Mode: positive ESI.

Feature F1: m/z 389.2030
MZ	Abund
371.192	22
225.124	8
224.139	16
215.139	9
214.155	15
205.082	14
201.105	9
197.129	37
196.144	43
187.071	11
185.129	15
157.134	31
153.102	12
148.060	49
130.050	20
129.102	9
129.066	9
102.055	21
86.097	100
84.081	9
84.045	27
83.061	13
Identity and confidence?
C16H29N4O7+; most likely C16H28N4O7 as [M+H]+. No structure assigned. Likely class: Polypeptides. Retention time: 91 s.
Peaks:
371.192 = C16H27N4O6+
225.124 = C11H17N2O3+
224.139 = C11H18N3O2+
215.139 = C10H19N2O3+
214.155 = C10H20N3O2+
205.082 = C7H13N2O5+
197.129 = C10H17N2O2+
196.144 = C10H18N3O+
187.071 = C7H11N2O4+
185.129 = C9H17N2O2+
157.134 = C8H17N2O+
153.102 = C8H13N2O+
148.060 = C5H10NO4+
130.050 = C5H8NO3+
129.102 = C6H13N2O+
129.066 = C5H9N2O2+
102.055 = C4H8NO2+
86.097 = C5H12N+
84.081 = C5H10N+
84.045 = C4H6NO+
83.061 = C4H7N2+

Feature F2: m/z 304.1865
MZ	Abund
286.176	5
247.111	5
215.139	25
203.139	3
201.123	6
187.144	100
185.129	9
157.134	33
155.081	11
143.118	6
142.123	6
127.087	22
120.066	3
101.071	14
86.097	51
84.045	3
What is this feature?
C13H26N3O5+; most likely C13H25N3O5 as [M+H]+. No structure assigned. Likely class: Polypeptides. Retention time: 94 s.
Peaks:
286.176 = C13H24N3O4+
215.139 = C10H19N2O3+
201.123 = C9H17N2O3+
187.144 = C9H19N2O2+
185.129 = C9H17N2O2+
157.134 = C8H17N2O+
155.081 = C7H11N2O2+
143.118 = C7H15N2O+
142.123 = C8H16NO+
127.087 = C6H11N2O+
101.071 = C4H9N2O+
86.097 = C5H12N+
Chance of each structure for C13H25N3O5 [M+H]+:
Leu-Ala-Thr, CC(C)CC(N)C(=O)NC(C)C(=O)NC(C(=O)O)C(C)O: 0.11
none of these: 0.89

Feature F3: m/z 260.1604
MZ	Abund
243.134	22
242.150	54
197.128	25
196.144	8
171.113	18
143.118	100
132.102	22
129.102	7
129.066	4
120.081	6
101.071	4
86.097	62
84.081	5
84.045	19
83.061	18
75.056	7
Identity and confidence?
Composition C11H22N3O4+; not identified further. Likely class: Carboxylic acids and derivatives. Retention time: 96 s.
Peaks:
243.134 = C11H19N2O4+
242.150 = C11H20N3O3+
197.128 = C10H17N2O2+
196.144 = C10H18N3O+
171.113 = C8H15N2O2+
143.118 = C7H15N2O+
132.102 = C6H14NO2+
129.102 = C6H13N2O+
120.081 = C8H10N+
101.071 = C4H9N2O+
86.097 = C5H12N+
84.081 = C5H10N+
84.045 = C4H6NO+
83.061 = C4H7N2+
75.056 = C2H7N2O+

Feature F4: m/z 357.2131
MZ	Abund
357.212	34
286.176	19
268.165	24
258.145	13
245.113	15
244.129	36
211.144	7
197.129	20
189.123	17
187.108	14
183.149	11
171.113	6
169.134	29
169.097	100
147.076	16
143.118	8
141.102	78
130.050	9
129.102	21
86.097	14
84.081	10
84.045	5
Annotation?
C16H29N4O5+; most likely C16H28N4O5 as [M+H]+. No structure assigned. Retention time: 97 s.
Peaks:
357.212 = precursor
286.176 = C13H24N3O4+
268.165 = C13H22N3O3+
258.145 = C11H20N3O4+
245.113 = C10H17N2O5+
244.129 = C10H18N3O4+
211.144 = C11H19N2O2+
197.129 = C10H17N2O2+
189.123 = C8H17N2O3+
187.108 = C8H15N2O3+
183.149 = C10H19N2O+
171.113 = C8H15N2O2+
169.134 = C9H17N2O+
169.097 = C8H13N2O2+
147.076 = C5H11N2O3+
143.118 = C7H15N2O+
141.102 = C7H13N2O+
130.050 = C5H8NO3+
129.102 = C6H13N2O+
86.097 = C5H12N+
84.081 = C5H10N+
84.045 = C4H6NO+

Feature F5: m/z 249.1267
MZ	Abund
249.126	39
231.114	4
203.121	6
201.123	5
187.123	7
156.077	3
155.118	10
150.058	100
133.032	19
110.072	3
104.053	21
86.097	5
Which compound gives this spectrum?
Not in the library, but it fragments like Met-C4:0 (CCCC(=O)NC(CCSC)C(=O)O) offset by +29.0265 = +CH3N. Likely C10H20N2O3S, observed as [M+H]+. The scaffold is a hypothesis. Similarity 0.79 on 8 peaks. Retention time: 99 s.
Peaks:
249.126 = precursor
203.121 = C9H19N2OS+
201.123 = C9H17N2O3+
155.118 = C8H15N2O+
150.058 = C5H12NO2S+
133.032 = C5H9O2S+
104.053 = C4H10NS+

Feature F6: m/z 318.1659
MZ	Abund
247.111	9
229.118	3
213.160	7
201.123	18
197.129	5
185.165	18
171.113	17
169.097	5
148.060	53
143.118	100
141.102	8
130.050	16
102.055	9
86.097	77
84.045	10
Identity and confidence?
C13H24N3O6+; most likely C13H23N3O6 as [M+H]+. No structure assigned. Likely class: Polypeptides. Retention time: 99 s.
Peaks:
213.160 = C11H21N2O2+
201.123 = C9H17N2O3+
197.129 = C10H17N2O2+
185.165 = C10H21N2O+
171.113 = C8H15N2O2+
169.097 = C8H13N2O2+
148.060 = C5H10NO4+
143.118 = C7H15N2O+
141.102 = C7H13N2O+
130.050 = C5H8NO3+
102.055 = C4H8NO2+
86.097 = C5H12N+
84.045 = C4H6NO+
Chance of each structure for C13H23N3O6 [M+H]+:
Leu-Gly-Glu, CC(C)CC(N)C(=O)NCC(=O)NC(CCC(=O)O)C(=O)O: 0.10
Ile-Gly-Glu, CCC(C)C(N)C(=O)NCC(=O)NC(CCC(=O)O)C(=O)O: 0.04
none of these: 0.86

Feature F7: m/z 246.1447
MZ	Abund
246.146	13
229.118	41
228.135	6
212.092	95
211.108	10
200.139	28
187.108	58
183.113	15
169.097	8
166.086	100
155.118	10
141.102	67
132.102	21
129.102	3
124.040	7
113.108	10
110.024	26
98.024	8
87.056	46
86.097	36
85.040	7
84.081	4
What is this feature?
C10H20N3O4+; most likely C10H19N3O4 as [M+H]+. No structure assigned. Likely class: Carboxylic acids and derivatives. Retention time: 101 s.
Peaks:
246.146 = precursor
229.118 = C10H17N2O4+
228.135 = C10H18N3O3+
211.108 = C10H15N2O3+
200.139 = C9H18N3O2+
187.108 = C8H15N2O3+
183.113 = C9H15N2O2+
169.097 = C8H13N2O2+
166.086 = C9H12NO2+
155.118 = C8H15N2O+
141.102 = C7H13N2O+
132.102 = C6H14NO2+
124.040 = C6H6NO2+
113.108 = C6H13N2+
110.024 = C5H4NO2+
98.024 = C4H4NO2+
87.056 = C3H7N2O+
86.097 = C5H12N+
85.040 = C3H5N2O+
84.081 = C5H10N+
Chance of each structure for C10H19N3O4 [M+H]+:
Asparaginyl-Isoleucine, CCC(C)C(NC(=O)C(N)CC(N)=O)C(=O)O: 0.18
Asn-Leu, CC(C)CC(NC(=O)C(N)CC(N)=O)C(=O)O: 0.04
none of these: 0.78

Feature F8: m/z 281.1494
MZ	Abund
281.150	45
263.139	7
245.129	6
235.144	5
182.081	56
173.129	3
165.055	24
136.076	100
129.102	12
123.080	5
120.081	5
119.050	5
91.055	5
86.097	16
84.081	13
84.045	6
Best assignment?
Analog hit: Tyr-C4:0 | CCCC(=O)NC(Cc1ccc(O)cc1)C(=O)O | [M+H]+ | delta +29.0265 | +CH3N. Formula C14H20N2O4, [M+H]+. The scaffold is a hypothesis. Retention time: 101 s.
Peaks:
281.150 = precursor
263.139 = C14H19N2O3+
235.144 = C13H19N2O2+
182.081 = C9H12NO3+
165.055 = C9H9O3+
136.076 = C8H10NO+
129.102 = C6H13N2O+
120.081 = C8H10N+
119.050 = C8H7O+
91.055 = C7H7+
86.097 = C5H12N+
84.081 = C5H10N+
84.045 = C4H6NO+

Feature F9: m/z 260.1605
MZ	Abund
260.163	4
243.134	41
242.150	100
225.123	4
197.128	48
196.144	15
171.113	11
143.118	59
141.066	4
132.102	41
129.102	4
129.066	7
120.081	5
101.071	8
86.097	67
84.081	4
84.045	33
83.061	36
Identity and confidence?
C11H22N3O4+; most likely C11H21N3O4 as [M+H]+. No structure assigned. Likely class: Carboxylic acids and derivatives. Retention time: 102 s.
Peaks:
260.163 = precursor
243.134 = C11H19N2O4+
242.150 = C11H20N3O3+
225.123 = C11H17N2O3+
197.128 = C10H17N2O2+
196.144 = C10H18N3O+
171.113 = C8H15N2O2+
143.118 = C7H15N2O+
141.066 = C6H9N2O2+
132.102 = C6H14NO2+
129.102 = C6H13N2O+
129.066 = C5H9N2O2+
120.081 = C8H10N+
101.071 = C4H9N2O+
86.097 = C5H12N+
84.045 = C4H6NO+
83.061 = C4H7N2+
Chance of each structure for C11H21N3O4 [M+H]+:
Gln-Ile, CCC(C)C(NC(=O)C(N)CCC(N)=O)C(=O)O: 0.10
Gln-Leu, CC(C)CC(NC(=O)C(N)CCC(N)=O)C(=O)O: 0.06
none of these: 0.84

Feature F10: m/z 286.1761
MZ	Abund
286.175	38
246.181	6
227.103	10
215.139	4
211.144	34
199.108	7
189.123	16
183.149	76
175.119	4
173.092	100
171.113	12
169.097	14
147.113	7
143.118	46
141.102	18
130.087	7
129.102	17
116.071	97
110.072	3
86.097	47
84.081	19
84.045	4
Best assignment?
C13H24N3O4+; most likely C13H23N3O4 as [M+H]+. No structure assigned. Retention time: 103 s.
Peaks:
286.175 = precursor
227.103 = C10H15N2O4+
215.139 = C10H19N2O3+
211.144 = C11H19N2O2+
199.108 = C9H15N2O3+
189.123 = C8H17N2O3+
183.149 = C10H19N2O+
173.092 = C7H13N2O3+
171.113 = C8H15N2O2+
169.097 = C8H13N2O2+
147.113 = C6H15N2O2+
143.118 = C7H15N2O+
141.102 = C7H13N2O+
130.087 = C6H12NO2+
129.102 = C6H13N2O+
116.071 = C5H10NO2+
86.097 = C5H12N+
84.081 = C5H10N+
84.045 = C4H6NO+
Chance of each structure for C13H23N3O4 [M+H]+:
CC(C)CC(N)C(=O)NCC(=O)N1CCCC1C(=O)O: 0.21
Ile-Gly-Pro, CCC(C)C(N)C(=O)NCC(=O)N1CCCC1C(=O)O: 0.05
none of these: 0.74

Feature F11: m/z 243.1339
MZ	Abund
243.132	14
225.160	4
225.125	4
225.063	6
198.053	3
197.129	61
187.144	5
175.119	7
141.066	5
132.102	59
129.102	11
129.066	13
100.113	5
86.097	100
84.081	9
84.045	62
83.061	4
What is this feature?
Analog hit: Pyroglutamylvaline | CC(C)C(NC(=O)C1CCC(=O)N1)C(=O)O | [M+H]+ | delta +14.0157 | +CH2. Likely C11H18N2O4, observed as [M+H]+. Probably one more CH2 (methylated form or homolog); the site is not known. The link is tentative. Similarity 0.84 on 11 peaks. May be an in-source fragment of F9. Retention time: 104 s.
Peaks:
243.132 = precursor
197.129 = C10H17N2O2+
132.102 = C6H14NO2+
129.066 = C5H9N2O2+
100.113 = C6H14N+
86.097 = C5H12N+
84.081 = C5H10N+
84.045 = C4H6NO+

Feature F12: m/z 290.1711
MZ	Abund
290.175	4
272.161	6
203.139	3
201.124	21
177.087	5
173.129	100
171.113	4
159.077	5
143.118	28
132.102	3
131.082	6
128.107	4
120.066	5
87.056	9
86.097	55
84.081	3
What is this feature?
C12H24N3O5+; most likely C12H23N3O5 as [M+H]+. No structure assigned. Likely class: Carboxylic acids and derivatives. Retention time: 104 s.
Peaks:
272.161 = C12H22N3O4+
201.124 = C9H17N2O3+
177.087 = C6H13N2O4+
173.129 = C8H17N2O2+
171.113 = C8H15N2O2+
159.077 = C6H11N2O3+
143.118 = C7H15N2O+
131.082 = C5H11N2O2+
128.107 = C7H14NO+
120.066 = C4H10NO3+
87.056 = C3H7N2O+
86.097 = C5H12N+
Chance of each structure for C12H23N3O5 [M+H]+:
Leu-Ser-Ala, CC(C)CC(N)C(=O)NC(CO)C(=O)NC(C)C(=O)O: 0.08
Ser-Leu-Ala, CC(C)CC(NC(=O)C(N)CO)C(=O)NC(C)C(=O)O: 0.07
Gly-Leu-Thr, CC(C)CC(NC(=O)CN)C(=O)NC(C(=O)O)C(C)O: 0.06
none of these: 0.79

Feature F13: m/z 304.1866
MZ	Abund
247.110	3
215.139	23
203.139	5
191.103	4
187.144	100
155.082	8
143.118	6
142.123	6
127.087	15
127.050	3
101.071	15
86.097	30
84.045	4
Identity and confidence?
C13H26N3O5+; most likely C13H25N3O5 as [M+H]+. No structure assigned. Retention time: 106 s.
Peaks:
215.139 = C10H19N2O3+
203.139 = C9H19N2O3+
187.144 = C9H19N2O2+
155.082 = C7H11N2O2+
143.118 = C7H15N2O+
142.123 = C8H16NO+
127.087 = C6H11N2O+
101.071 = C4H9N2O+
86.097 = C5H12N+

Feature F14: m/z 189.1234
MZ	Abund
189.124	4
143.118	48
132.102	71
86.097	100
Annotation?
C8H17N2O3+; most likely C8H16N2O3 as [M+H]+. No structure assigned. Likely class: Carboxylic acids and derivatives. Retention time: 107 s.
Peaks:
189.124 = precursor
143.118 = C7H15N2O+
132.102 = C6H14NO2+
86.097 = C5H12N+
Chance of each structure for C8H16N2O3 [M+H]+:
Gly-Ile, CCC(C)C(NC(=O)CN)C(=O)O: 0.16
Gly-Leu, CC(C)CC(NC(=O)CN)C(=O)O: 0.12
none of these: 0.72

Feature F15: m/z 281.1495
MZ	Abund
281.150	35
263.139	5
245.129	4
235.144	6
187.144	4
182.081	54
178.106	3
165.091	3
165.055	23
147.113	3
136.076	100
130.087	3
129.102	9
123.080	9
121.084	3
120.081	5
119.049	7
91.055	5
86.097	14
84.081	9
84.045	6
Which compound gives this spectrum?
Level 3: related to the [M+H]+ ion of Tyr-C4:0, CCCC(=O)NC(Cc1ccc(O)cc1)C(=O)O, with +CH3N (+29.0265 Da). That gives C14H20N2O4 ([M+H]+). The link is tentative. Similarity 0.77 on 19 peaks. Retention time: 107 s.
Peaks:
281.150 = precursor
263.139 = C14H19N2O3+
235.144 = C13H19N2O2+
182.081 = C9H12NO3+
165.055 = C9H9O3+
136.076 = C8H10NO+
130.087 = C6H12NO2+
129.102 = C6H13N2O+
120.081 = C8H10N+
119.049 = C8H7O+
91.055 = C7H7+
86.097 = C5H12N+
84.081 = C5H10N+
84.045 = C4H6NO+

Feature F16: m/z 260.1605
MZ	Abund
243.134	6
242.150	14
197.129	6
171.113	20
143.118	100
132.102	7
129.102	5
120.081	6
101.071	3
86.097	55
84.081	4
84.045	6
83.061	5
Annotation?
C11H22N3O4+; most likely C11H21N3O4 as [M+H]+. No structure assigned. Retention time: 108 s.
Peaks:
243.134 = C11H19N2O4+
242.150 = C11H20N3O3+
197.129 = C10H17N2O2+
171.113 = C8H15N2O2+
143.118 = C7H15N2O+
132.102 = C6H14NO2+
129.102 = C6H13N2O+
120.081 = C8H10N+
86.097 = C5H12N+
84.045 = C4H6NO+
83.061 = C4H7N2+
Chance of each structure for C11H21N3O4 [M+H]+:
Gly-Ile-Ala, CCC(C)C(NC(=O)CN)C(=O)NC(C)C(=O)O: 0.22
Gly-Leu-Ala, CC(C)CC(NC(=O)CN)C(=O)NC(C)C(=O)O: 0.06
Gly-Ala-Ile, CCC(C)C(NC(=O)C(C)NC(=O)CN)C(=O)O: 0.05
none of these: 0.67

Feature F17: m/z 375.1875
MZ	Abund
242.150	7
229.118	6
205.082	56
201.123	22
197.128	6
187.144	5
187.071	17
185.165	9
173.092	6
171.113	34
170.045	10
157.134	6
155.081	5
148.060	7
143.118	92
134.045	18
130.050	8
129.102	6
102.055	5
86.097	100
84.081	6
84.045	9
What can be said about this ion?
C15H27N4O7+; most likely C15H26N4O7 as [M+H]+. No structure assigned. Retention time: 109 s.
Peaks:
242.150 = C11H20N3O3+
229.118 = C10H17N2O4+
205.082 = C7H13N2O5+
201.123 = C9H17N2O3+
197.128 = C10H17N2O2+
187.144 = C9H19N2O2+
187.071 = C7H11N2O4+
185.165 = C10H21N2O+
173.092 = C7H13N2O3+
171.113 = C8H15N2O2+
170.045 = C7H8NO4+
157.134 = C8H17N2O+
155.081 = C7H11N2O2+
148.060 = C5H10NO4+
143.118 = C7H15N2O+
134.045 = C4H8NO4+
130.050 = C5H8NO3+
129.102 = C6H13N2O+
102.055 = C4H8NO2+
86.097 = C5H12N+
84.081 = C5H10N+
84.045 = C4H6NO+
Chance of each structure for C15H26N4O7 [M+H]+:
CCC(C)C(NC(=O)CN)C(=O)NC(C)C(=O)NC(CC(=O)O)C(=O)O (in silico): 0.10
none of these: 0.90

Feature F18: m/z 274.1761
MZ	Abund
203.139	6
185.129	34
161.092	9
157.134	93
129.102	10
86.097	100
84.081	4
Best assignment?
C12H24N3O4+; most likely C12H23N3O4 as [M+H]+. No structure assigned. Likely class: Polypeptides. Retention time: 110 s.
Peaks:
203.139 = C9H19N2O3+
185.129 = C9H17N2O2+
161.092 = C6H13N2O3+
157.134 = C8H17N2O+
129.102 = C6H13N2O+
86.097 = C5H12N+
84.081 = C5H10N+
Chance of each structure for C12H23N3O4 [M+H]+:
Ile-Ala-Ala, CCC(C)C(N)C(=O)NC(C)C(=O)NC(C)C(=O)O: 0.15
Leu-Ala-Ala, CC(C)CC(N)C(=O)NC(C)C(=O)NC(C)C(=O)O: 0.11
none of these: 0.74

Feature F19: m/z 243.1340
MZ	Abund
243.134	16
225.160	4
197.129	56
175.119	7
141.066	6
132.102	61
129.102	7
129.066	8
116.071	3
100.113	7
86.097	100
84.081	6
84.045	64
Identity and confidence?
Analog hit: Pyroglutamylvaline | CC(C)C(NC(=O)C1CCC(=O)N1)C(=O)O | [M+H]+ | delta +14.0157 | +CH2. So [M+H]+ of C11H18N2O4. Suggests one more CH2 (methylated form or homolog). The scaffold is a hypothesis. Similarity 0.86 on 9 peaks. Retention time: 110 s.
Peaks:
243.134 = precursor
197.129 = C10H17N2O2+
132.102 = C6H14NO2+
129.066 = C5H9N2O2+
116.071 = C5H10NO2+
100.113 = C6H14N+
86.097 = C5H12N+
84.081 = C5H10N+
84.045 = C4H6NO+

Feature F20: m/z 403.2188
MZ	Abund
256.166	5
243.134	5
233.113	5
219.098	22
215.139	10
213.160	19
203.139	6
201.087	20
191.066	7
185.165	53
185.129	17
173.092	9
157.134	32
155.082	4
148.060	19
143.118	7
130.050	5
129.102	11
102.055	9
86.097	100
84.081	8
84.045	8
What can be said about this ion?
C17H31N4O7+; most likely C17H30N4O7 as [M+H]+. No structure assigned. Likely class: Polypeptides. Retention time: 111 s.
Peaks:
256.166 = C12H22N3O3+
243.134 = C11H19N2O4+
233.113 = C9H17N2O5+
219.098 = C8H15N2O5+
215.139 = C10H19N2O3+
213.160 = C11H21N2O2+
203.139 = C9H19N2O3+
201.087 = C8H13N2O4+
191.066 = C6H11N2O5+
185.165 = C10H21N2O+
185.129 = C9H17N2O2+
173.092 = C7H13N2O3+
157.134 = C8H17N2O+
155.082 = C7H11N2O2+
148.060 = C5H10NO4+
143.118 = C7H15N2O+
130.050 = C5H8NO3+
129.102 = C6H13N2O+
102.055 = C4H8NO2+
86.097 = C5H12N+
84.081 = C5H10N+
84.045 = C4H6NO+

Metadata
Study organism: Lingulodinium
Instrument: Q Exactive
Study design: Environmental metabolomics of seawater dissolved organic matter and sea spray aerosol collected during a spring dinoflagellate red tide at a coastal pier. Samples were taken on successive days to follow changes over the bloom.
Setting: coastal pier, red tide bloom
Material: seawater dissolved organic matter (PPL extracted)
Method: positive mode
Study: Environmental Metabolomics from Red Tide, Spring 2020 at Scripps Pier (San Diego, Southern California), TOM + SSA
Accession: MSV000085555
